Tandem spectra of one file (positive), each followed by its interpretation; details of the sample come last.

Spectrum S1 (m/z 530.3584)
strong (>30%): 110.0712 [C5H8N3+] 156.0768 [C6H10N3O2+] 530.3578 [C30H48N3O5+ precursor]
medium (5-30%): 494.3378 [C30H44N3O3+] 512.3481 [C30H46N3O4+]
weak (<5%): 89.0597 95.0603 [C5H7N2+] 157.0807 397.3106 415.3207 433.3315 450.3575 513.3517
Assignment: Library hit: His-CDCA; C30H47N3O5; [M+H]+; C(c1c[nH]cn1)C(NC(=O)CCC(C)C1CCC2C3C(O)CC4CC(O)CCC4(C)C3CCC12C)C(=O)O. Could also be His-HDCA (CC(CCC(=O)NC(Cc1c[nH]cn1)C(=O)O)C1CCC2C3CC(O)C4CC(O)CCC4(C)C3CCC12C). It comes off at 4.7 min.

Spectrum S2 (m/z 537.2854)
strong (>30%): 457.3286 [C27H46NaO4+]
medium (5-30%): 89.0597 128.0831 133.0860 421.3088 439.3182 [C27H44NaO3+] 456.3160 458.3315
weak (<5%): 73.0286 [C3H5O2+] 81.0699 [C6H9+] 86.0964 87.0441 [C4H7O2+] 93.0698 95.0855 105.0699 109.1010 119.0856 121.1011 131.0858 149.0961 177.1120 440.3207
Assignment: C27H46NaO7S+; most likely C27H46O7S as [M+Na]+. No structure assigned. It comes off at 4.7 min.

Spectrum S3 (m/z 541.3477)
strong (>30%): 70.0654 [C4H8N+] 89.0597 457.3058 [C27H41N2O4+]
medium (5-30%): 67.0546 [C5H7+] 72.0810 [C4H10N+] 73.0287 [C3H5O2+] 81.0700 [C6H9+] 87.0443 [C4H7O2+] 93.0699 [C7H9+] 95.0854 [C7H11+] 109.1011 [C8H13+] 133.0858 150.0913 [C9H12NO+] 162.0914 [C10H12NO+] 180.1018 [C10H14NO2+] 451.2939 [C28H39N2O3+] 458.3088 469.3059 [C28H41N2O4+] 487.3163 [C28H43N2O5+] 505.3284 [C28H45N2O6+] 523.3384 [C28H47N2O7+] 541.3478 [C28H49N2O8+ precursor]
Assignment: Best ion formula, uncertain: C28H49N2O8+. It comes off at 4.7 min.

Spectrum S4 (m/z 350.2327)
strong (>30%): 85.0284 [C4H5O2+] 161.1324 [C12H17+] 350.2325 [C20H32NO4+ precursor]
medium (5-30%): 60.0812 [C3H10N+] 291.1584 [C17H23O4+]
weak (<5%): 144.1018 162.1358
Assignment: Ion formula C20H32NO4+; adduct and structure open. Likely class: Fatty Acyls. It comes off at 4.7 min.

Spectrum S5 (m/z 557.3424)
strong (>30%): 70.0654 [C4H8N+] 81.0336 [C5H5O+] 81.0700 [C6H9+] 89.0597 [C4H9O2+] 133.0859 142.9385 148.0756 [C9H10NO+] 160.0756 [C10H10NO+] 176.0917 [C7H14NO4+] 178.0861 [C10H12NO2+] 455.2903 [C27H39N2O4+] 460.3059 [C27H42NO5+] 473.3013 [C27H41N2O5+] 503.3120 [C28H43N2O6+] 539.3335 [C28H47N2O8+] 557.3432 [C28H49N2O9+ precursor]
medium (5-30%): 67.0545 [C5H7+] 73.0287 [C3H5O2+] 87.0441 [C4H7O2+] 166.0863 [C9H12NO2+] 485.3000 [C28H41N2O5+] 521.3220 [C28H45N2O7+]
Assignment: Ion formula C28H49N2O9+; adduct and structure open. It comes off at 4.7 min.

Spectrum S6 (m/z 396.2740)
strong (>30%): 67.0545 [C5H7+] 70.0654 79.0544 [C6H7+] 81.0700 [C6H9+] 91.0542 [C7H7+] 93.0699 [C7H9+] 95.0855 [C7H11+] 105.0699 [C8H9+] 107.0854 [C8H11+] 117.0698 [C9H9+] 119.0855 [C9H11+] 121.1011 [C9H13+] 129.0698 [C10H9+] 131.0855 [C10H11+] 133.1011 141.0698 [C11H9+] 143.0855 [C11H11+] 145.1012 [C11H13+] 157.1012 [C12H13+] 169.1011 [C13H13+] 171.1168 [C13H15+] 183.1166 [C14H15+]
Assignment: Ion formula C22H38NO5+; adduct and structure open. It comes off at 4.8 min.

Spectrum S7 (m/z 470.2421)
strong (>30%): 97.1012 [C7H13+] 125.0961 [C8H13O+] 143.1067 [C8H15O2+]
medium (5-30%): 55.0547 [C4H7+] 71.0858 [C5H11+] 83.0856 [C6H11+] 107.0855 [C8H11+] 255.1263 [C10H23O5S+] 273.1370
weak (<5%): 57.0703 [C4H9+] 59.0496 67.0545 69.0338 [C4H5O+] 69.0702 81.0700 [C6H9+] 89.0597 126.0994 133.0649 144.1102 291.1471 429.2609 447.3474
Assignment: C20H40NO9S+; most likely C20H36O9S as [M+NH4]+. No structure assigned. It comes off at 4.8 min.

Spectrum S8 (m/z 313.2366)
strong (>30%): 71.0858 [C5H11+] 81.0700 [C6H9+] 85.0285 [C4H5O2+] 95.0855 [C7H11+] 99.0804 [C6H11O+] 109.1012 [C8H13+] 141.1273 [C9H17O+] 169.1223 [C10H17O2+] 255.1266 277.2156 [C18H29O2+] 295.2262 [C18H31O3+]
medium (5-30%): 67.0545 [C5H7+] 69.0702 [C5H9+] 83.0856 [C6H11+] 93.0699 [C7H9+] 107.0856 [C8H11+] 121.1012 [C9H13+] 133.1012 135.1166 [C10H15+] 151.1119 [C10H15O+] 163.1119 [C11H15O+] 273.1367
Assignment: Ion formula C18H33O4+; adduct and structure open. It comes off at 4.8 min.

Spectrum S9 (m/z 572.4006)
strong (>30%): 59.0496 [C3H7O+] 131.0704 [C6H11O3+]
medium (5-30%): 89.0598 [C4H9O2+] 103.0754 [C5H11O2+] 117.0910 [C6H13O2+]
weak (<5%): 57.0340 73.0287 81.0699 85.0648 87.0441 115.0753 [C6H11O2+] 132.0739 133.0860 146.0815 175.1334 189.1118 [C9H17O4+] 355.2633 447.3480
Assignment: C27H58NO11+; most likely C27H54O11 as [M+NH4]+. No structure assigned. It comes off at 4.9 min.
Chance of each structure for C27H54O11 [M+NH4]+: CC(O)COC(C)COC(C)COC(C)COC(C)COC(C)COC(C)COC(C)COC(C)C(=O)O (in silico): 10%; CC(O)COC(C)COC(C)COC(C)C(=O)OC(C)COC(C)COC(C)COC(C)COC(C)CO: 8%; CC(O)COC(C)COC(C)COC(C)COC(C)COC(C)COC(C)COC(C)COCCC(=O)O: 7%; other: 75%

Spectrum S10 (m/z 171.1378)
strong (>30%): 57.0703 [C4H9+] 171.1378 [C10H19O2+ precursor]
medium (5-30%): 88.9526 106.9631 109.1012 [C8H13+]
weak (<5%): 55.0547 [C4H7+] 67.0545 [C5H7+] 69.0702 [C5H9+] 72.0446 73.0286 [C3H5O2+] 83.0856 [C6H11+] 89.0710 97.0076 100.1120 124.9736 126.0913 127.1116 [C8H15O+] 130.0081 147.9897 148.0183 154.0866 154.1230
Assignment: Ion formula C10H19O2+; adduct and structure open. Possibly formed in the source. It comes off at 4.9 min.

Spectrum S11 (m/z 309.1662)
strong (>30%): 167.1430 [C11H19O+] 249.1459 [C13H22NaO3+] 309.1668 [C15H26NaO5+ precursor]
medium (5-30%): 81.0699 [C6H9+] 83.0104 [C2H4NaO2+] 95.0855 [C7H11+] 107.0854 [C8H11+] 109.1012 [C8H13+] 123.1168 [C9H15+] 125.0961 [C8H13O+] 149.1324 [C11H17+] 189.1250 [C11H18NaO+]
weak (<5%): 59.0496 67.0546 69.0702 83.0855 93.0698 [C7H9+] 121.1010 [C9H13+] 168.1463 185.1539 [C11H21O2+] 250.1492 286.9329
Assignment: C15H26NaO5+; most likely C15H26O5 as [M+Na]+. No structure assigned. This ion alone may not settle the call. It comes off at 5.0 min.

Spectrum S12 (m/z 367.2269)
strong (>30%): 173.0959 [C12H13O+] 185.1324 [C14H17+] 231.1379 [C15H19O2+] 321.2209 [C23H29O+] 367.2249 [C24H31O3+ precursor]
medium (5-30%): 81.0700 [C6H9+] 83.0492 [C5H7O+] 93.0698 [C7H9+] 95.0854 [C7H11+] 105.0699 [C8H9+] 107.0857 [C8H11+] 109.1013 [C8H13+] 119.0853 [C9H11+] 131.0855 [C10H11+] 147.1166 [C11H15+] 149.0956 [C10H13O+] 161.1327 [C12H17+] 213.1277 [C15H17O+] 225.1273 [C16H17O+] 307.1514 331.2042 [C24H27O+] 349.2158 [C24H29O2+]
Assignment: Best ion formula, uncertain: C24H31O3+. It comes off at 5.0 min.

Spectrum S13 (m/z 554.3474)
strong (>30%): 136.0757 [C8H10NO+] 165.0546 [C9H9O3+] 182.0813 [C9H12NO3+]
medium (5-30%): 81.0701 [C6H9+] 89.0597 95.0854 [C7H11+] 120.0809 [C8H10N+] 133.0859 142.9386 166.0863 [C9H12NO2+] 215.1280 [C11H19O4+] 216.1306 241.1795 [C14H25O3+] 277.0887 [C21H11N+•] 335.2370 [C24H31O+] 536.3371 [C33H46NO5+]
weak (<5%): 107.0855 [C8H11+] 109.1012 [C8H13+] 119.0492 [C8H7O+] 123.0441 [C7H7O2+] 159.1163 [C12H15+] 337.2520 [C24H33O+]
Assignment: Ion formula C33H48NO6+; adduct and structure open. It comes off at 5.0 min.

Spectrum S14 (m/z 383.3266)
strong (>30%): 72.0810 [C4H10N+] 348.2898 [C22H38NO2+] 365.3163 [C22H41N2O2+]
medium (5-30%): 67.0545 [C5H7+] 70.0654 [C4H8N+] 81.0700 [C6H9+] 93.0699 [C7H9+] 95.0854 [C7H11+] 107.0854 [C8H11+] 109.1011 [C8H13+] 119.0855 [C9H11+] 121.1011 [C9H13+] 133.1011 145.1011 [C11H13+] 171.1379 [C10H19O2+] 349.2933 366.3195
weak (<5%): 55.0547 [C4H7+] 79.0544 [C6H7+] 91.0541 [C7H7+] 98.0600 [C5H8NO+] 135.1167 [C10H15+]
Assignment: C22H43N2O3+; most likely C22H42N2O3 as [M+H]+. No structure assigned. It comes off at 5.1 min.

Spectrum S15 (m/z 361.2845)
strong (>30%): 72.0810 [C4H10N+] 85.0284 [C4H5O2+] 171.1379 [C10H19O2+] 344.2584 [C22H34NO2+] 361.2834 [C22H37N2O2+ precursor]
medium (5-30%): 57.0703 [C4H9+] 60.0812 [C3H10N+] 67.0545 [C5H7+] 69.0701 [C5H9+] 81.0700 [C6H9+] 95.0854 [C7H11+] 109.1011 [C8H13+] 123.1167 [C9H15+] 145.0495 147.0804 [C10H11O+] 151.0753 [C9H11O2+] 163.0752 [C10H11O2+] 175.0753 [C11H11O2+] 245.1897 [C17H25O+] 255.1740 273.1843 [C18H25O2+] 290.2109 [C18H28NO2+]
Assignment: Ion formula C22H37N2O2+; adduct and structure open. It comes off at 5.1 min.

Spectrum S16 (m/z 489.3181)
strong (>30%): 363.1628 427.3182 [C26H44NaO3+] 431.2617 471.3079 [C27H44NaO5+] 489.3214 [C27H46NaO6+ precursor]
medium (5-30%): 57.0703 [C4H9+] 81.0701 [C6H9+] 89.0598 95.0857 [C7H11+] 143.0339 [C6H7O4+] 205.1589 [C14H21O+] 225.0061 275.1106 305.1548 319.1359 428.3205 445.2415 472.3116
weak (<5%): 107.0854 [C8H11+] 201.1636 [C15H21+] 345.1512 443.3142 [C26H44NaO4+]
Assignment: C27H46NaO6+; most likely C27H46O6 as [M+Na]+. No structure assigned. It comes off at 5.2 min.

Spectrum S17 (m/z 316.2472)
strong (>30%): 85.0285 [C4H5O2+] 179.1430 316.2478 [C17H34NO4+ precursor]
medium (5-30%): 60.0812 [C3H10N+] 257.1741 [C14H25O4+]
weak (<5%): 81.0700 93.0698 95.0855 144.1019 155.1430 [C10H19O+] 180.1463 223.1166
Assignment: CAR 10:0, C17H33NO4, [M+H]+; acylcarnitine by its class-specific fragments. The spectrum gives chain length, not branching or attachment site. It comes off at 5.2 min.

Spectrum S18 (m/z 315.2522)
strong (>30%): 67.0545 [C5H7+] 81.0700 [C6H9+] 95.0855 [C7H11+] 109.1012 [C8H13+] 121.1011 [C9H13+] 261.2210 [C18H29O+] 279.2314 [C18H31O2+]
medium (5-30%): 69.0702 [C5H9+] 71.0494 [C4H7O+] 79.0544 [C6H7+] 93.0699 [C7H9+] 107.0855 [C8H11+] 123.1168 [C9H15+] 133.1011 135.1167 [C10H15+] 137.1325 [C10H17+] 147.1169 [C11H15+] 149.1326 [C11H17+] 161.1326 [C12H17+] 179.1429 243.2108 [C18H27+] 297.2412 [C18H33O3+]
Assignment: C18H35O4+; most likely C18H34O4 as [M+H]+. No structure assigned. It comes off at 5.3 min.
Chance of each structure for C18H34O4 [M+H]+: 18-hydroxy-(9,10)-epoxy-octadecanoate, O=C(O)CCCCCCCC1OC1CCCCCCCCO: 10%; other: 90%

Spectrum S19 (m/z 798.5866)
strong (>30%): 337.2522 [C24H33O+] 355.2632 [C24H35O2+] 373.2738 [C24H37O3+] 391.2843 [C24H39O4+]
medium (5-30%): 159.1167 [C12H15+] 319.2415 [C24H31+] 356.2666 374.2773 392.2874 408.3109 [C24H42NO4+]
weak (<5%): 145.1012 147.1167 165.1275 173.1324 191.1428 199.1480 213.1637 227.1790 241.1586 241.1947 247.1691 [C16H23O2+] 338.2560
Assignment: Ion formula C48H80NO8+; adduct and structure open. This ion alone may not settle the call. It comes off at 5.3 min.

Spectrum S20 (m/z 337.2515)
strong (>30%): 337.2533 [C24H33O+ precursor]
medium (5-30%): 93.0699 [C7H9+] 95.0854 [C7H11+] 107.0854 [C8H11+] 135.1167 [C10H15+] 159.1169 [C12H15+] 173.1324 [C13H17+] 209.1324 [C16H17+] 223.1482 [C17H19+] 227.1434 [C16H19O+] 241.1584 [C17H21O+] 277.1404 319.2419 [C24H31+]
weak (<5%): 81.0700 [C6H9+] 109.1011 [C8H13+] 119.0855 [C9H11+] 147.1167 [C11H15+] 157.1011 [C12H13+] 161.1325 [C12H17+] 171.1168 [C13H15+] 185.1324 [C14H17+] 199.1480 [C15H19+]
Assignment: Ion formula C24H33O+; adduct and structure open. Possibly formed in the source. Co-elutes with S19, which gives this ion as a fragment: possibly formed in the source. It comes off at 5.3 min.

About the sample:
Sample origin: Homo sapiens
Instrument: Q Exactive
Study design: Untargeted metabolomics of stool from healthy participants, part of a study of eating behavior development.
Method: C18 RP-UHPLC, Q Exactive, positive mode
Extract: ethanol-water (9:1)
Clinical group: healthy
Material: stool
Study: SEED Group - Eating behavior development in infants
Keywords: Metabolomics
